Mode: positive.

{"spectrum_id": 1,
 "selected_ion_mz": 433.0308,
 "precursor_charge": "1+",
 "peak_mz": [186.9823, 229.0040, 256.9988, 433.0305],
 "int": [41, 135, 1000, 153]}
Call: C15H15Cl2N4O7+; most likely C15H14Cl2N4O7 as [M+H]+. No structure assigned. It comes off at 317 s.
Peak formulas, by exact mass: 186.9823 C7H5Cl2N2+ | 256.9988 C8H11Cl2O5+ | 433.0305 C15H15Cl2N4O7+ precursor
Possible structures for C15H14Cl2N4O7 [M+H]+ (probability): Nc1nc(=O)c(-c2cccc(Cl)c2Cl)nn1C1OC(C(=O)O)C(O)C(O)C1O (0.46) | Nc1nnc(-c2cccc(Cl)c2Cl)c(=O)n1C1OC(C(=O)O)C(O)C(O)C1O (in silico) (0.06) | something else (0.48)

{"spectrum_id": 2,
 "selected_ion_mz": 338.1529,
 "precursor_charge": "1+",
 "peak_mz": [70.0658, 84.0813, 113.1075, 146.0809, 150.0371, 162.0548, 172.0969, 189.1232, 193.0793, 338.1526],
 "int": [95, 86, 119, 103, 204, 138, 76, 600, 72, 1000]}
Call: C16H24N3O3S+; most likely C16H23N3O3S as [M+H]+. No structure assigned. It comes off at 281 s.
Peak formulas, by exact mass: 70.0658 C4H8N+ | 84.0813 C5H10N+ | 113.1075 C6H13N2+ | 146.0809 C6H12NO3+ | 150.0371 C8H8NS+ | 162.0548 C9H8NO2+ | 172.0969 C8H14NO3+ | 189.1232 C8H17N2O3+ | 193.0793 C10H13N2S+ | 338.1526 C16H24N3O3S+ precursor

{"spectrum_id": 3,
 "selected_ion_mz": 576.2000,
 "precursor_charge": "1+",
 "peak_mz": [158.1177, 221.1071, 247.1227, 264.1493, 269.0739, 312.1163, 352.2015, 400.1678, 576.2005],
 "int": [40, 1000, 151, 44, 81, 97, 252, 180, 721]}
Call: C27H34N3O9S+; most likely C27H33N3O9S as [M+H]+. No structure assigned. Class: Benzothiazepines. It comes off at 315 s.
Peak formulas, by exact mass: 158.1177 C8H16NO2+ | 221.1071 C15H13N2+ | 352.2015 C18H28N2O5+• | 576.2005 C27H34N3O9S+ precursor

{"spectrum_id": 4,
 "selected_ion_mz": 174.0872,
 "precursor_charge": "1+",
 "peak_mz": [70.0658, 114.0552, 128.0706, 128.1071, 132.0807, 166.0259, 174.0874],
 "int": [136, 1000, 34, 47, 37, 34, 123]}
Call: Ion formula C6H12N3O3+; adduct and structure open. It comes off at 73 s.
Peak formulas, by exact mass: 70.0658 C4H8N+ | 114.0552 C5H8NO2+ (loss of CH4N2O) | 174.0874 C6H12N3O3+ precursor
Possible structures for C6H11N3O3 [M+H]+ (probability): 2-oxoarginine, N=C(N)NCCCC(=O)C(=O)O (0.41) | something else (0.59)

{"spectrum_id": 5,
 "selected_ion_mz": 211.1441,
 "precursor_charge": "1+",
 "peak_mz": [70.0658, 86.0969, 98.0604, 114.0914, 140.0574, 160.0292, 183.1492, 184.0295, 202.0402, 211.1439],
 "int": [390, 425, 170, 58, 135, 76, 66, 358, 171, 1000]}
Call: Ion formula C11H19N2O2+; adduct and structure open. Class: Carboxylic acids and derivatives. Possibly formed in the source. It comes off at 328 s.
Peak formulas, by exact mass: 70.0658 C4H8N+ | 86.0969 C5H12N+ | 98.0604 C5H8NO+ | 114.0914 C6H12NO+ (loss of C5H7NO) | 183.1492 C10H19N2O+ (loss of CO) | 211.1439 C11H19N2O2+ precursor

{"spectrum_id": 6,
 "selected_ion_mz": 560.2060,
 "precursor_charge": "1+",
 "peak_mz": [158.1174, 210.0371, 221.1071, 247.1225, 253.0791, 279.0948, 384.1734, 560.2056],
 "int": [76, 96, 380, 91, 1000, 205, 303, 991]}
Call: C27H34N3O8S+; most likely C27H33N3O8S as [M+H]+. No structure assigned. Class: Benzothiazepines. It comes off at 324 s.
Peak formulas, by exact mass: 158.1174 C8H16NO2+ | 221.1071 C15H13N2+ | 560.2056 C27H34N3O8S+ precursor
Possible structures for C27H33N3O8S [M+H]+ (probability): O=C(O)C1OC(OCCOCCN2CCN(C3=Nc4ccccc4Sc4ccccc43)CC2)C(O)C(O)C1O (in silico) (0.22) | O=COC1OC(OCCOCCN2CCN(C3=Nc4ccccc4Sc4ccccc43)CC2)C(O)C(O)C1O (0.03) | something else (0.75)

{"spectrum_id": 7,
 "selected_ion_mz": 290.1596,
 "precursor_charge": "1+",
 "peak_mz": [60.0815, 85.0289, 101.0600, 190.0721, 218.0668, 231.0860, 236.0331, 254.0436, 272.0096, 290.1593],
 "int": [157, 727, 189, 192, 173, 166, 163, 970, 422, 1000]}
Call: CAR 6:1;O2, C13H23NO6, [M+H]+; acylcarnitine by its class-specific fragments. Only the carbons, unsaturation and extra oxygens of the chain are known. It comes off at 290 s.
Peak formulas, by exact mass: 60.0815 C3H10N+ | 85.0289 C4H5O2+ | 101.0600 C5H9O2+ | 190.0721 C7H12NO5+ | 218.0668 C8H12NO6+ (loss of C5H12) | 290.1593 C13H24NO6+ precursor

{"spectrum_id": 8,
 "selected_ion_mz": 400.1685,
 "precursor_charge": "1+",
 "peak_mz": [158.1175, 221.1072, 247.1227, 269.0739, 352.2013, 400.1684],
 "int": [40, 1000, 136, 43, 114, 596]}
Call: Ion formula C21H26N3O3S+; adduct and structure open. Class: Benzothiazepines. Possibly formed in the source. Co-elutes with scan 3, which gives this ion as a fragment: possibly formed in the source. It comes off at 317 s.
Peak formulas, by exact mass: 158.1175 C8H16NO2+ | 221.1072 C15H13N2+ | 400.1684 C21H26N3O3S+ precursor

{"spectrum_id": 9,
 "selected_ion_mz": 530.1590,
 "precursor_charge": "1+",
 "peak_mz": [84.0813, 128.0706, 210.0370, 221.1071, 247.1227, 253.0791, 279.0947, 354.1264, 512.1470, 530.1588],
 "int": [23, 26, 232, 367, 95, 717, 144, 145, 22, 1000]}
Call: C25H28N3O8S+; most likely C25H27N3O8S as [M+H]+. No structure assigned. Class: Benzothiazepines. It comes off at 323 s.
Peak formulas, by exact mass: 221.1071 C15H13N2+ | 530.1588 C25H28N3O8S+ precursor

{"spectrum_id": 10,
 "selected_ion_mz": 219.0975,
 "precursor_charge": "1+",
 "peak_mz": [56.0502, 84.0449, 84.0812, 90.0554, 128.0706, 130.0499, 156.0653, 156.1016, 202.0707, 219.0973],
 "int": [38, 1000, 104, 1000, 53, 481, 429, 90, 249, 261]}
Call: Neutral formula C8H14N2O5 ([M+H]+); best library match Gamma-Glutamylalanine, SMILES CC(NC(=O)CCC(N)C(=O)O)C(=O)O. Belongs to Carboxylic acids and derivatives. It comes off at 76 s.
Peak formulas, by exact mass: 56.0502 C3H6N+ | 84.0449 C4H6NO+ | 90.0554 C3H8NO2+ | 128.0706 C6H10NO2+ (loss of C2H5NO3) | 130.0499 C5H8NO3+ (loss of C3H7NO2) | 156.0653 C7H10NO3+ (loss of CH5NO2) | 202.0707 C8H12NO5+ (loss of NH3) | 219.0973 C8H15N2O5+ precursor

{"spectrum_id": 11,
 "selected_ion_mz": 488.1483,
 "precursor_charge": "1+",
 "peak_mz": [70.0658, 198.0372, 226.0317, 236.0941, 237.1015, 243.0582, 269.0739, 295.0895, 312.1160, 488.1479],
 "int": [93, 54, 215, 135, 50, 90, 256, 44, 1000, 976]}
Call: C23H26N3O7S+; most likely C23H25N3O7S as [M+H]+. No structure assigned. Class: Benzothiazepines. It comes off at 303 s.
Peak formulas, by exact mass: 70.0658 C4H8N+ | 312.1160 C22H16O2+• | 488.1479 C23H26N3O7S+ precursor
Possible structures for C23H25N3O7S [M+H]+ (probability): O=C(O)C1OC(Oc2ccc3c(c2)Sc2ccccc2C(N2CCNCC2)=N3)C(O)C(O)C1O (in silico) (0.23) | something else (0.77)

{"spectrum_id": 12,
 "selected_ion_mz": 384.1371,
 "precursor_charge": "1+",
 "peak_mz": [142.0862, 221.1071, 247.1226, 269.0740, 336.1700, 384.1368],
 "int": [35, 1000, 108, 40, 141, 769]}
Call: C20H22N3O3S+; most likely C20H21N3O3S as [M+H]+. No structure assigned. Class: Benzothiazepines. It comes off at 330 s.
Peak formulas, by exact mass: 221.1071 C15H13N2+ | 384.1368 C20H22N3O3S+ precursor
Possible structures for C20H21N3O3S [M+H]+ (probability): O=C(O)CCN1CCN(C2=Nc3ccccc3S(=O)c3ccccc32)CC1 (in silico) (0.14) | COC(=O)CN1CCN(C2=Nc3ccccc3[S+]([O-])c3ccccc32)CC1 (in silico) (0.06) | something else (0.80)

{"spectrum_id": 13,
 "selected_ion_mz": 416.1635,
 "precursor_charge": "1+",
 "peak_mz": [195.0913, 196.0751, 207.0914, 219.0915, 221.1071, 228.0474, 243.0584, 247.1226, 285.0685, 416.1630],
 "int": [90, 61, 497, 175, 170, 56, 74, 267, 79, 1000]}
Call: C21H26N3O4S+; most likely C21H25N3O4S as [M+H]+. No structure assigned. Class: Benzothiazepines. It comes off at 321 s.
Peak formulas, by exact mass: 196.0751 C5H14N3O3S+ | 207.0914 C14H11N2+ | 219.0915 C15H11N2+ | 221.1071 C15H13N2+ | 416.1630 C21H26N3O4S+ precursor
Possible structures for C21H25N3O4S [M+H]+ (probability): O=S1(=O)c2ccccc2N=C(N2CCN(CCOCCO)CC2)c2ccccc21 (0.15) | O=S1c2ccccc2N=C(N2CC[N+]([O-])(CCOCCO)CC2)c2ccccc21 (in silico) (0.13) | something else (0.72)

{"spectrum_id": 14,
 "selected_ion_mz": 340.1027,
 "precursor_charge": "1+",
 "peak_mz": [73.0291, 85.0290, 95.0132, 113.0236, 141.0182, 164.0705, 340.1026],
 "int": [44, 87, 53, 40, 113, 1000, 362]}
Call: C15H18NO8+; most likely C15H17NO8 as [M+H]+. No structure assigned. Class: Organooxygen compounds. It comes off at 313 s.
Peak formulas, by exact mass: 73.0291 C3H5O2+ | 85.0290 C4H5O2+ | 95.0132 C5H3O2+ | 141.0182 C6H5O4+ | 164.0705 C9H10NO2+ | 340.1026 C15H18NO8+ precursor
Possible structures for C15H17NO8 [M+H]+ (probability): O=C1CCc2cc(OC3OC(C(=O)O)C(O)C(O)C3O)ccc2N1 (0.29) | C=CC(=O)Nc1ccc(OC2OC(C(=O)O)C(O)C(O)C2O)cc1 (0.04) | 5-Hydroxy-6-methoxyindole glucuronide, COc1cc2[nH]ccc2cc1OC1OC(C(=O)O)C(O)C(O)C1O (0.04) | something else (0.63)

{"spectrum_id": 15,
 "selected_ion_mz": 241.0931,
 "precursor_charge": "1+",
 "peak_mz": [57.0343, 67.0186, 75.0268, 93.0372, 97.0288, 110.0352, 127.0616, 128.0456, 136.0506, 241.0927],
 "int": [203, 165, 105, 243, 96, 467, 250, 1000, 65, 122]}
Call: Ion formula C9H13N4O4+; adduct and structure open. It comes off at 283 s.
Peak formulas, by exact mass: 57.0343 C3H5O+ | 67.0186 C4H3O+ | 97.0288 C5H5O2+ | 110.0352 C4H4N3O+ | 127.0616 C4H7N4O+ | 128.0456 C4H6N3O2+ | 136.0506 C6H6N3O+ | 241.0927 C9H13N4O4+ precursor

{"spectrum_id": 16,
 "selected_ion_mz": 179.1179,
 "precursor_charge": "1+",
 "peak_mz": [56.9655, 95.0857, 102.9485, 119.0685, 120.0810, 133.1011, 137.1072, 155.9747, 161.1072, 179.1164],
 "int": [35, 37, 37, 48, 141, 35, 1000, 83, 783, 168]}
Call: Ion formula C10H15N2O+; adduct and structure open. Class: Benzene and substituted derivatives. It comes off at 307 s.
Peak formulas, by exact mass: 120.0810 C8H10N+ (loss of C2H5NO) | 137.1072 C8H13N2+ (loss of C2H2O) | 161.1072 C10H13N2+ (loss of H2O) | 179.1164 C10H15N2O+ precursor

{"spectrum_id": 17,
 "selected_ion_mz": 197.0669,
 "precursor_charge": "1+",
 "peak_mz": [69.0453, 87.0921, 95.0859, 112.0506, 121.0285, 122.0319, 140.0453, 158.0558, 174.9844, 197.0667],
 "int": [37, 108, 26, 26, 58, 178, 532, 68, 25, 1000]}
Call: C7H9N4O3+; most likely C7H8N4O3 as [M+H]+. No structure assigned. Class: Imidazopyrimidines. It comes off at 296 s.
Peak formulas, by exact mass: 69.0453 C3H5N2+ | 112.0506 C4H6N3O+ (loss of C3H3NO2) | 140.0453 C5H6N3O2+ (loss of C2H3NO) | 158.0558 C5H8N3O3+ (loss of C2HN) | 197.0667 C7H9N4O3+ precursor
Possible structures for C7H8N4O3 [M+H]+ (probability): 1,7-dimethyluric acid, Cn1c(=O)[nH]c2[nH]c(=O)n(C)c2c1=O (0.26) | 1,9-dimethyluric acid, Cn1c(=O)[nH]c2c([nH]c(=O)n2C)c1=O (0.05) | 1,3-dimethyluric acid, Cn1c(=O)c2[nH]c(=O)[nH]c2n(C)c1=O (0.04) | something else (0.65)

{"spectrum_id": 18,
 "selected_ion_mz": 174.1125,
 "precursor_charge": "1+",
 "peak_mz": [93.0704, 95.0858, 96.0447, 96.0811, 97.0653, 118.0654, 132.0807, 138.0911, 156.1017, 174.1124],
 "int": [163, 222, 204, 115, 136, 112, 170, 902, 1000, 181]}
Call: Ion formula C8H16NO3+; adduct and structure open. It comes off at 179 s.
Peak formulas, by exact mass: 93.0704 C7H9+ (loss of CH7NO3) | 95.0858 C7H11+ (loss of CH5NO3) | 96.0447 C5H6NO+ (loss of C3H10O2) | 96.0811 C6H10N+ (loss of C2H6O3) | 97.0653 C6H9O+ (loss of C2H7NO2) | 138.0911 C8H12NO+ (loss of 2 H2O) | 156.1017 C8H14NO2+ (loss of H2O) | 174.1124 C8H16NO3+ precursor

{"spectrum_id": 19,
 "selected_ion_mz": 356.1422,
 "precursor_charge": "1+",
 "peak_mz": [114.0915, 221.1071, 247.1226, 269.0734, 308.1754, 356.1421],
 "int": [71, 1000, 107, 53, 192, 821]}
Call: C19H22N3O2S+; most likely C19H21N3O2S as [M+H]+. No structure assigned. Class: Benzothiazepines. It comes off at 317 s.
Peak formulas, by exact mass: 114.0915 C6H12NO+ | 221.1071 C15H13N2+ | 356.1421 C19H22N3O2S+ precursor
Possible structures for C19H21N3O2S [M+H]+ (probability): O=S1c2ccccc2N=C(N2CCN(CCO)CC2)c2ccccc21 (in silico) (0.22) | something else (0.78)

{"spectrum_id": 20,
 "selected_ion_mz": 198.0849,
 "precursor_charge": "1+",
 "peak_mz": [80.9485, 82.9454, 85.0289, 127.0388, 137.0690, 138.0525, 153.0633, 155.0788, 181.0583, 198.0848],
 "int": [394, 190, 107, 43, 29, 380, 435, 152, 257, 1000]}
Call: [M+Na]+ of C6H13N3O3: Citrulline, NC(=O)NCCCC(N)C(=O)O. Class: Carboxylic acids and derivatives. It comes off at 53 s.
Peak formulas, by exact mass: 85.0289 C4H5O2+ | 137.0690 C5H10N2NaO+ (loss of CH3NO2) | 138.0525 C5H9NNaO2+ (loss of CH4N2O) | 153.0633 C5H10N2NaO2+ (loss of CH3NO) | 155.0788 C5H12N2NaO2+ (loss of HNCO) | 181.0583 C6H10N2NaO3+ (loss of NH3) | 198.0848 C6H13N3NaO3+ precursor
Possible structures for C6H13N3O3 [M+Na]+ (probability): Citrulline, NC(=O)NCCCC(N)C(=O)O (0.94) | something else (0.06)

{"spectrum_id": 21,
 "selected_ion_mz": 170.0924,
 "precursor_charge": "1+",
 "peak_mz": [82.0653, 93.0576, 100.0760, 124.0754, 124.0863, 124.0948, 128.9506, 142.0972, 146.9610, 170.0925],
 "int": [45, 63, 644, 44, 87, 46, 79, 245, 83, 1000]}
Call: Ion formula C7H12N3O2+; adduct and structure open. It comes off at 102 s.
Peak formulas, by exact mass: 82.0653 C5H8N+ (loss of C2H4N2O2) | 100.0760 C5H10NO+ (loss of C2H2N2O) | 142.0972 C6H12N3O+ (loss of CO) | 170.0925 C7H12N3O2+ precursor

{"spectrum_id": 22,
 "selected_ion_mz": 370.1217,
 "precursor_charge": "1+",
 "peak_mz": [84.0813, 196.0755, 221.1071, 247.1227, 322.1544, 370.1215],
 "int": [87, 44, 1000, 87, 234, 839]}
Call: C19H20N3O3S+; most likely C19H19N3O3S as [M+H]+. No structure assigned. Class: Benzothiazepines. It comes off at 324 s.
Peak formulas, by exact mass: 84.0813 C5H10N+ | 221.1071 C15H13N2+ | 370.1215 C19H20N3O3S+ precursor
Possible structures for C19H19N3O3S [M+H]+ (probability): O=C(O)CN1CCN(C2=Nc3ccccc3S(=O)c3ccccc32)CC1 (in silico) (0.22) | something else (0.78)

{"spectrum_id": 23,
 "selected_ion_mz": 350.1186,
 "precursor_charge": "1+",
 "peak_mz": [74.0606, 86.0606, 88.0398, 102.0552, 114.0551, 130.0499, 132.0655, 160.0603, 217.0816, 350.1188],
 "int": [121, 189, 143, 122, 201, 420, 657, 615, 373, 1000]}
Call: C12H20N3O9+; most likely C12H19N3O9 as [M+H]+. No structure assigned. Class: Carboxylic acids and derivatives. It comes off at 67 s.
Peak formulas, by exact mass: 74.0606 C3H8NO+ | 86.0606 C4H8NO+ | 88.0398 C3H6NO2+ | 102.0552 C4H8NO2+ | 114.0551 C5H8NO2+ | 130.0499 C5H8NO3+ | 132.0655 C5H10NO3+ | 160.0603 C6H10NO4+ | 217.0816 C8H13N2O5+ | 350.1188 C12H20N3O9+ precursor
Possible structures for C12H19N3O9 [M+H]+ (probability): O=C(O)CNC(=O)CN(CCN(CC(=O)O)CC(=O)O)CC(=O)O (in silico) (0.22) | something else (0.78)

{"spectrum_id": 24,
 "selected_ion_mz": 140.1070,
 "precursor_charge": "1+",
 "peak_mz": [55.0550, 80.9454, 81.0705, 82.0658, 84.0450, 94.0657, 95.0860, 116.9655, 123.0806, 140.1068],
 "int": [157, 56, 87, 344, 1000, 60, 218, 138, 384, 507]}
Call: Ion formula C8H14NO+; adduct and structure open. It comes off at 300 s.
Peak formulas, by exact mass: 55.0550 C4H7+ (loss of C4H7NO) | 81.0705 C6H9+ (loss of C2H5NO) | 82.0658 C5H8N+ (loss of C3H6O) | 84.0450 C4H6NO+ (loss of C4H8) | 94.0657 C6H8N+ (loss of C2H6O) | 95.0860 C7H11+ (loss of CH3NO) | 123.0806 C8H11O+ (loss of NH3) | 140.1068 C8H14NO+ precursor

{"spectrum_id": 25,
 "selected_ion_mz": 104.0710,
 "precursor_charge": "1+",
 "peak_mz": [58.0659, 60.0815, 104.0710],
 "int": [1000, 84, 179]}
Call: C4H10NO2+; most likely C4H9NO2 as [M+H]+. No structure assigned. Class: Carboxylic acids and derivatives. It comes off at 3 s.
Peak formulas, by exact mass: 58.0659 C3H8N+ (loss of CH2O2) | 60.0815 C3H10N+ (loss of CO2) | 104.0710 C4H10NO2+ precursor
Possible structures for C4H9NO2 [M+H]+ (probability): 2-aminobutyric acid, CCC(N)C(=O)O (0.14) | Dimethylglycine, CN(C)CC(=O)O (0.04) | N-Ethylglycine, CCNCC(=O)O (0.03) | something else (0.79)

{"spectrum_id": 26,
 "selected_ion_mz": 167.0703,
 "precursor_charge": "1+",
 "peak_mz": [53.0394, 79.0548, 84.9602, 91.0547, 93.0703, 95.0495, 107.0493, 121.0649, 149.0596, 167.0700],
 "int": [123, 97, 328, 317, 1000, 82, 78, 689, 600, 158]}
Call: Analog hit: Terrein | CCCC1CC(=O)C(=O)C1=O | [M+H]+ | delta +12.0000 | +C. That gives C9H10O3 ([M+H]+). The scaffold is a hypothesis. It comes off at 350 s.
Peak formulas, by exact mass: 53.0394 C4H5+ | 79.0548 C6H7+ (loss of C3H4O3) | 91.0547 C7H7+ (loss of C2H4O3) | 93.0703 C7H9+ (loss of C2H2O3) | 95.0495 C6H7O+ (loss of C3H4O2) | 107.0493 C7H7O+ (loss of C2H4O2) | 121.0649 C8H9O+ (loss of CH2O2) | 149.0596 C9H9O2+ (loss of H2O) | 167.0700 C9H11O3+ precursor

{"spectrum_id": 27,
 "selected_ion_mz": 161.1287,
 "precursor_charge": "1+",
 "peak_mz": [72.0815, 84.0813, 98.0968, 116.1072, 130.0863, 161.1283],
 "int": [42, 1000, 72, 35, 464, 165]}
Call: C7H16N2O2, seen as [M+H]+. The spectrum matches N-Methyllysine, CNCCCCC(N)C(=O)O (MSI level 2). Class: Organic acids and derivatives / Carboxylic acids and derivatives. It comes off at 50 s.
Peak formulas, by exact mass: 84.0813 C5H10N+ (loss of C2H7NO2) | 98.0968 C6H12N+ (loss of CH5NO2) | 116.1072 C6H14NO+ (loss of CH3NO) | 130.0863 C6H12NO2+ (loss of CH5N) | 161.1283 C7H17N2O2+ precursor

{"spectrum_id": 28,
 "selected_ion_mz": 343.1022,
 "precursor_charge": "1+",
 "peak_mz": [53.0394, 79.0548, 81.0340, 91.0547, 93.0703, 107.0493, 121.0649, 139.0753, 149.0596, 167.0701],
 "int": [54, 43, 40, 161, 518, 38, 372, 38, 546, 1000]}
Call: Ion formula C15H19O9+; adduct and structure open. It comes off at 350 s.
Peak formulas, by exact mass: 53.0394 C4H5+ | 79.0548 C6H7+ | 91.0547 C7H7+ | 93.0703 C7H9+ | 121.0649 C8H9O+ | 149.0596 C9H9O2+ | 167.0701 C9H11O3+

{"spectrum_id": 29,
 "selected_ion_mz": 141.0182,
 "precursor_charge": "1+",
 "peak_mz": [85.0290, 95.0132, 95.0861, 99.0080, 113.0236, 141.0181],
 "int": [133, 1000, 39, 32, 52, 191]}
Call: Ion formula C6H5O4+; adduct and structure open. It comes off at 323 s.
Peak formulas, by exact mass: 85.0290 C4H5O2+ (loss of C2O2) | 95.0132 C5H3O2+ (loss of CH2O2) | 113.0236 C5H5O3+ (loss of CO) | 141.0181 C6H5O4+ precursor

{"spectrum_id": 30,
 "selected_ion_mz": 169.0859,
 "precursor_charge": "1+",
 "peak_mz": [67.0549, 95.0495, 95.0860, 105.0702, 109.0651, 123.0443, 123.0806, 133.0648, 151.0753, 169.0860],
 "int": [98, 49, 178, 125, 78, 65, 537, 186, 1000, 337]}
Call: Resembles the [M+H]+ spectrum of Terrein (CCCC1CC(=O)C(=O)C1=O, m/z 155.0703); the precursor differs by +CH2. Ion C9H13O3+, neutral C9H12O3. Reads as one more CH2 (methylated form or homolog). The formula is firmer than the structure. It comes off at 340 s.
Peak formulas, by exact mass: 95.0495 C6H7O+ (loss of C3H6O2) | 95.0860 C7H11+ (loss of C2H2O3) | 105.0702 C8H9+ (loss of CH2O2 + H2O) | 109.0651 C7H9O+ (loss of C2H4O2) | 123.0806 C8H11O+ (loss of CH2O2) | 133.0648 C9H9O+ (loss of 2 H2O) | 151.0753 C9H11O2+ (loss of H2O) | 169.0860 C9H13O3+ precursor

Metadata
Organism or sample type: Homo sapiens
Study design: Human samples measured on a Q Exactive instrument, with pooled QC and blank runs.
Run details: method: Q Exactive
Project: data grenoble-08-06-2020-blabla
Repository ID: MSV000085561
